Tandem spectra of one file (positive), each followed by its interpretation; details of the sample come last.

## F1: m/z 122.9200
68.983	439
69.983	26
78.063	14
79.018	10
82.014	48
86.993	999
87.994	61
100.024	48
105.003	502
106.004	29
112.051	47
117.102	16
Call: No confident match or formula. Retention time: 1.2 min.

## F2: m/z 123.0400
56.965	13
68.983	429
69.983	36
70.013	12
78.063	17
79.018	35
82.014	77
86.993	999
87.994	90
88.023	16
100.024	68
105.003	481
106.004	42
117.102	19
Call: Unassigned. Retention time: 1.2 min.

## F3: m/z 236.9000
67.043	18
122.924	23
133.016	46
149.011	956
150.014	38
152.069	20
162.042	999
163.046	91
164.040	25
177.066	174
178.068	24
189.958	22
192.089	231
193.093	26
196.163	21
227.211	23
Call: No confident match or formula. Retention time: 1.3 min.

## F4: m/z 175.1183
60.056	398
70.066	471	C4H8N+
71.069	14
72.081	32	C4H10N+
84.081	51
111.009	11
112.005	11
112.087	46	C5H10N3+ (loss of CH5NO2)
114.102	12	C5H12N3+ (loss of CH3NO2)
116.071	478	C5H10NO2+ (piece *CCCC(N)C(=O)O)
117.074	11
129.021	13
130.016	11
130.086	47
130.097	199	C5H12N3O+ (loss of CH3NO)
157.108	44	C6H13N4O+ (loss of H2O)
158.092	210	C6H12N3O2+ (loss of NH3)
175.118	999	C6H15N4O2+ (precursor)
Call: [M+H]+, C6H14N4O2, N=C(N)NCCCC(N)C(=O)O, Arginine [level 2] Regioisomers cannot be ruled out by MS2. Retention time: 1.3 min.

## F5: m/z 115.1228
56.050	6
56.965	76
58.066	276	C3H8N+ (loss of C3H7N)
69.070	6
70.066	44	C4H8N+ (loss of C2H7N)
71.030	111
72.028	21
80.035	30
81.070	6
82.014	26
88.076	16
98.060	31
98.097	158	C6H12N+ (loss of NH3)
100.024	15
113.107	67
115.123	999	C6H15N2+ (precursor)
Call: The ion is C6H15N2+. Retention time: 1.3 min.

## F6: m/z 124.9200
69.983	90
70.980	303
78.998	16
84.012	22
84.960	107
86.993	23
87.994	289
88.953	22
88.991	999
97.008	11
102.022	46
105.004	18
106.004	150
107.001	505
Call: No annotation. Retention time: 1.3 min.

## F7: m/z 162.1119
60.081	115	C3H10N+
84.960	22
85.029	31	C4H5O2+ (loss of C3H11NO)
102.091	40	C5H12NO+ (loss of C2H4O2)
103.039	143	C4H7O3+ (loss of C3H9N)
162.112	999	C7H16NO3+ (precursor)
Call: The ion is C7H16NO3+. Retention time: 1.3 min.

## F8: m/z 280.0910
86.097	91	C5H12N+
104.107	471	C5H14NO+ choline
105.110	15
149.023	41
173.972	12
174.968	17
195.976	16
221.018	999	C5H11NaO6P+ (piece *CCOP(=O)([O-])OCC(O)CO)
222.021	34
280.091	126	C8H20NNaO6P+ (precursor)
Call: Best structure, with high confidence: Glycero-3-phosphocholine, C[N+](C)(C)CCOP(=O)([O-])OCC(O)CO (C8H20NO6P, [M+Na]+). Retention time: 1.4 min.
Candidates for C8H20NO6P [M+Na]+, with the chance of each: Glycero-3-phosphocholine, C[N+](C)(C)CCOP(=O)([O-])OCC(O)CO: 0.98; something else: 0.02

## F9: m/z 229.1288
70.066	971	C4H8N+
100.076	594
104.107	39
114.066	999	C4H8N3O+
116.071	895	C5H10NO2+
139.086	43
156.076	57
157.060	49
166.097	520	C8H12N3O+ (loss of CH5NO2)
182.092	107
182.129	135
183.112	53
183.149	118
184.108	188	C8H14N3O2+ (loss of CH3NO)
188.040	41
212.103	206	C9H14N3O3+ (loss of NH3)
213.160	43
229.130	534	C9H17N4O3+ (precursor)
Call: C9H16N4O3, [M+H]+: N(delta)-(5-Methyl-4-oxo-2-imidazolin-2-yl)ornithine or an isomer (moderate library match). CC1N=C(NCCCC(N)C(=O)O)NC1=O The spectrum does not separate it from Cc1[nH]c(NCCCC(N)C(=O)O)nc1O. Retention time: 1.4 min.

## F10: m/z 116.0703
55.018	26
56.050	76	C3H6N+ (loss of C2H4O2)
56.965	43
58.066	133	C3H8N+ (loss of C2H2O2)
59.069	15
68.050	13
69.034	14
70.066	925	C4H8N+ (loss of CH2O2)
74.024	18
87.044	48	C4H7O2+ (loss of CH3N)
88.076	87	C4H10NO+ (loss of CO)
98.060	999	C5H8NO+ (loss of H2O)
98.097	69
99.044	16
99.056	79
99.063	22
100.076	515
116.071	756	C5H10NO2+ (precursor)
Call: The ion is C5H10NO2+. Possibly formed in the source. Retention time: 1.4 min.

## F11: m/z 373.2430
72.081	684	C4H10N+
112.112	40
129.139	39
132.028	40	C4H6NO4+
146.165	49	C7H20N3+
154.133	69	C8H16N3+
183.050	61
192.024	45
192.055	43
198.123	107	C9H16N3O2+
200.091	222	C9H14NO4+
211.144	55	C11H19N2O2+
285.144	999	C13H21N2O5+ (loss of C4H12N2)
286.147	89
302.170	87	C13H24N3O5+ (loss of C4H9N)
356.216	321	C17H30N3O5+ (loss of NH3)
357.219	42
373.243	61	C17H33N4O5+ (precursor)
Call: C17H33N4O5+; most likely C17H32N4O5 as [M+H]+. No structure assigned. Likely class: Carboxylic acids and derivatives. Retention time: 1.4 min.
Candidates for C17H32N4O5 [M+H]+, with the chance of each: Kojistatin A, CCC(C)C(NC(=O)C1OC1C(=O)O)C(=O)NCCCCNCCCN: 0.19; CC(C)CC(NC(=O)C1OC1C(=O)O)C(=O)N(CCCN)CCCCN: 0.10; CCC(C)C(NC(=O)C1OC1C(=O)O)C(=O)NCCCNCCCCN (in silico): 0.06; something else: 0.65

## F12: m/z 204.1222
60.081	167	C3H10N+ protonated trimethylamine
85.029	999	C4H5O2+ acylcarnitine marker
86.032	25
144.101	35	C7H14NO2+ (loss of C2H4O2)
145.049	98	C6H9O4+ (piece *CC(CC(=O)O)OC(C)=O)
204.122	556	C9H18NO4+ (precursor)
Call: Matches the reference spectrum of Acetylcarnitine. Formula C9H18NO4, ion [M]+, structure CC(=O)OC(CC(=O)O)C[N+](C)(C)C. Retention time: 1.4 min.

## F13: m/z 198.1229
60.081	322	C3H10N+
95.061	999	C5H7N2+
96.064	38
154.133	773	C8H16N3+ (loss of CO2)
155.137	40
180.113	17
198.123	198	C9H16N3O2+ (precursor)
Call: The ion is C9H16N3O2+. Retention time: 1.4 min.

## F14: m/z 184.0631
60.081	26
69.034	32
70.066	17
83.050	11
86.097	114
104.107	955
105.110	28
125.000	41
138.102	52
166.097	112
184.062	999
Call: Not annotated. Retention time: 1.5 min.

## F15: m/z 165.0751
57.034	130	C3H5O+
61.029	105	C2H5O2+
69.034	999	C4H5O+ (loss of C2H8O4)
70.066	79
80.050	89
81.034	104	C5H5O+ (loss of CH8O4)
82.014	118
83.049	388	C5H7O+ (loss of CH6O4)
85.029	313	C4H5O2+ (loss of C2H8O3)
87.044	92	C4H7O2+ (loss of C2H6O3)
99.044	160	C5H7O2+ (loss of CH6O3)
100.025	180
104.107	362
111.044	178	C6H7O2+ (loss of 3 H2O)
129.054	154	C6H9O3+ (loss of 2 H2O)
142.044	349
147.064	181	C6H11O4+ (loss of H2O)
165.076	198	C6H13O5+ (precursor)
Call: C6H13O5+; most likely C6H12O5 as [M+H]+. No structure assigned. Retention time: 1.5 min.

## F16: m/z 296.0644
86.097	200	C5H12N+
104.107	999	C5H14NO+ choline
105.111	24
115.861	17
148.815	24
236.992	211	C5H11KO6P+ (piece *CCOP(=O)([O-])OCC(O)CO)
273.856	16
296.066	88	C8H20KNO6P+ (precursor)
Call: Best structure, with high confidence: Glycero-3-phosphocholine, C[N+](C)(C)CCOP(=O)([O-])OCC(O)CO (C8H20NO6P, [M+K]+). Retention time: 1.5 min.
Candidates for C8H20NO6P [M+K]+, with the chance of each: Glycero-3-phosphocholine, C[N+](C)(C)CCOP(=O)([O-])OCC(O)CO: 0.95; something else: 0.05

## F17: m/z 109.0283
53.039	140	C4H5+ (loss of C2O2)
55.018	28
67.055	74
67.916	14
72.938	102
81.034	999	C5H5O+ (loss of CO)
81.070	25
82.065	30
83.061	123
93.045	87
109.028	486	C6H5O2+ (precursor)
Call: The ion is C6H5O2+. Retention time: 1.6 min.
Candidates, with the chance of each: 5-Hydroxymethyl-2-furancarboxaldehyde, O=Cc1ccc(CO)o1 as [M+H-H2O]+: 0.09; pyrylium-3-carbaldehyde, O=Cc1ccc[o+]c1 as [M]+: 0.04; 1,4-benzoquinone, O=C1C=CC(=O)C=C1 as [M+H]+: 0.04; 4-oxohexa-2,5-dienoic acid, C=CC(=O)C=CC(=O)O as [M+H-H2O]+: 0.04; something else: 0.79

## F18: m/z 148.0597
84.045	999	C4H6NO+ (loss of CH2O2 + H2O)
85.029	20	C4H5O2+ (loss of CH5NO2)
85.048	36
102.055	248	C4H8NO2+ (loss of CH2O2)
103.058	11
104.107	24
124.039	18
130.049	326	C5H8NO3+ (loss of H2O)
131.053	15
132.101	13
148.060	124	C5H10NO4+ (precursor)
Call: glutamic acid, C5H9NO4, [M+H]+, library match (level 2). SMILES NC(CCC(=O)O)C(=O)O Regioisomers cannot be ruled out by MS2. Retention time: 1.6 min.

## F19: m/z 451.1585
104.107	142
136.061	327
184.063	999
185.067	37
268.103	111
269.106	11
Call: Not annotated. Retention time: 1.7 min.

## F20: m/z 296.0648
86.097	151	C5H12N+
104.107	999	C5H14NO+ choline
105.111	36
116.070	11
236.992	278	C5H11KO6P+ (piece *CCOP(=O)([O-])OCC(O)CO)
237.014	11
296.065	118	C8H20KNO6P+ (precursor)
Call: Best structure, with high confidence: Glycero-3-phosphocholine, C[N+](C)(C)CCOP(=O)([O-])OCC(O)CO (C8H20NO6P, [M+K]+). Likely class: Glycerophospholipids. Retention time: 1.7 min.
Candidates for C8H20NO6P [M+K]+, with the chance of each: Glycero-3-phosphocholine, C[N+](C)(C)CCOP(=O)([O-])OCC(O)CO: 0.95; something else: 0.05

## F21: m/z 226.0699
56.050	31
57.034	40	C3H5O+
61.029	11
69.034	10
74.060	35
84.081	46
85.029	184	C4H5O2+
96.044	13
97.028	30
102.055	169	C4H8NO2+
103.039	892	C4H7O3+
104.042	17
124.039	999	C6H6NO2+
125.042	32
130.049	11
145.050	11
180.064	13
226.070	855	C10H12NO5+ (precursor)
Call: The ion is C10H12NO5+. Retention time: 1.7 min.

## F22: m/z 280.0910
57.071	47	C4H9+
86.097	101	C5H12N+
104.107	453	C5H14NO+ choline
130.050	11
149.023	588
150.026	83
174.968	65
221.018	999	C5H11NaO6P+ (piece *CCOP(=O)([O-])OCC(O)CO)
222.021	55
280.091	118	C8H20NNaO6P+ (precursor)
Call: Best structure, with high confidence: Glycero-3-phosphocholine, C[N+](C)(C)CCOP(=O)([O-])OCC(O)CO (C8H20NO6P, [M+Na]+). Retention time: 1.7 min.
Candidates for C8H20NO6P [M+Na]+, with the chance of each: Glycero-3-phosphocholine, C[N+](C)(C)CCOP(=O)([O-])OCC(O)CO: 0.91; beta-glycerylphosphocholine, C[N+](C)(C)CCOP(=O)([O-])OC(CO)CO: 0.04; something else: 0.05

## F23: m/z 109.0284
53.039	149	C4H5+ (loss of C2O2)
55.018	17
67.055	87
72.938	35
81.034	999	C5H5O+ (loss of CO)
81.070	67
82.037	41
82.065	15
83.061	33
87.004	13
93.045	15
109.028	555	C6H5O2+ (precursor)
Call: The ion is C6H5O2+. Retention time: 1.7 min.
Candidates, with the chance of each: 1,4-benzoquinone, O=C1C=CC(=O)C=C1 as [M+H]+: 0.27; 5-Hydroxymethyl-2-furancarboxaldehyde, O=Cc1ccc(CO)o1 as [M+H-H2O]+: 0.10; 1,2-Benzoquinone, O=C1C=CC=CC1=O as [M+H]+: 0.06; something else: 0.57

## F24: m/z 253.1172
70.066	225	C4H8N+
72.081	311	C4H10N+
84.045	32
84.081	35
90.055	79	C3H8NO2+
96.045	320	C5H6NO+
98.060	563	C5H8NO+
112.076	41	C6H10NO+
114.091	999	C6H12NO+
116.071	68	C5H10NO2+
118.086	40
124.039	68	C6H6NO2+
130.086	163	C6H12NO2+
136.061	154
158.081	477	C7H12NO3+ (loss of C5H5NO)
206.103	36
235.108	37
253.118	655	C12H17N2O4+ (precursor)
Call: The ion is C12H17N2O4+. Retention time: 1.8 min.

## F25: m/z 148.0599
56.050	12	C3H6N+ (loss of C2H4O4)
84.045	999	C4H6NO+ (loss of CH2O2 + H2O)
85.029	18	C4H5O2+ (loss of CH5NO2)
85.048	34
102.055	241	C4H8NO2+ (loss of CH2O2)
130.050	305	C5H8NO3+ (loss of H2O)
131.053	14
148.060	68	C5H10NO4+ (precursor)
Call: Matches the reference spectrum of glutamic acid. Formula C5H9NO4, ion [M+H]+, structure NC(CCC(=O)O)C(=O)O. Retention time: 1.8 min.

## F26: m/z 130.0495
84.045	999	C4H6NO+ (loss of CH2O2)
84.081	110
85.048	16
130.050	195	C5H8NO3+ (precursor)
Call: The ion is C5H8NO3+. Possibly formed in the source. Retention time: 1.8 min.

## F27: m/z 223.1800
60.081	77	C3H10N+
65.039	28
67.055	329	C5H7+
73.065	11
88.022	13
95.049	722	C6H7O+
96.053	12
123.044	13
129.138	999	C7H17N2+ (loss of C6H6O)
130.142	55
134.027	62
147.044	15
149.023	854
150.026	49
165.054	85
166.122	40	C10H16NO+ (loss of C3H7N)
177.054	151
223.179	204	C13H23N2O+ (precursor)
Call: C13H23N2O+; most likely C13H22N2O as [M+H]+. No structure assigned. Retention time: 1.8 min.
Candidates for C13H22N2O [M+H]+, with the chance of each: Nigragillin, CC=CC=CC(=O)N1CC(C)N(C)CC1C: 0.28; 1-(2,4,6-trimethylpiperazin-1-yl)hexa-2,4-dien-1-one, CC=CC=CC(=O)N1C(C)CN(C)CC1C: 0.10; something else: 0.62

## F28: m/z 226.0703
57.034	54	C3H5O+
61.029	39
69.034	59	C4H5O+
74.060	19
81.034	21
84.081	43
85.029	339	C4H5O2+
91.039	39
97.029	71	C5H5O2+
102.055	132	C4H8NO2+
103.039	891	C4H7O3+
109.028	21
124.039	999	C6H6NO2+
125.042	37
127.039	73	C6H7O3+ (loss of C4H5NO2)
145.049	62	C6H9O4+ (loss of C4H3NO)
180.065	38
226.070	960	C10H12NO5+ (precursor)
Call: The ion is C10H12NO5+. Retention time: 1.9 min.
Candidates for C10H12NO5 [M]+, with the chance of each: O=C(O)CC(O)C[n+]1cccc(C(=O)O)c1 (in silico): 0.09; O=C(O)c1ccc[n+](CCC(O)C(=O)O)c1 (in silico): 0.07; something else: 0.84

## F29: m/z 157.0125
68.998	629	C3HO2+ (loss of C3H4O3)
69.070	147
83.049	62
93.070	98
97.065	149
98.060	87
101.035	62
110.071	441
111.008	698	C5H3O3+ (loss of CH2O2)
111.044	83
111.081	67
121.101	53
129.018	65	C5H5O4+ (loss of CO)
139.002	999
139.050	55
139.075	78
139.111	76
157.013	56	C6H5O5+ (precursor)
Call: The ion is C6H5O5+. Possibly formed in the source. Retention time: 1.9 min.

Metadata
Listed for the study as a whole: Bacteria, Fungi
Instrument: Q Exactive Plus
Material: building material coupon swab
Setting: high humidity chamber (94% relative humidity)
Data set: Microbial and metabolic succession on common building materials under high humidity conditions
Tags: metabolomics, built environment
Repository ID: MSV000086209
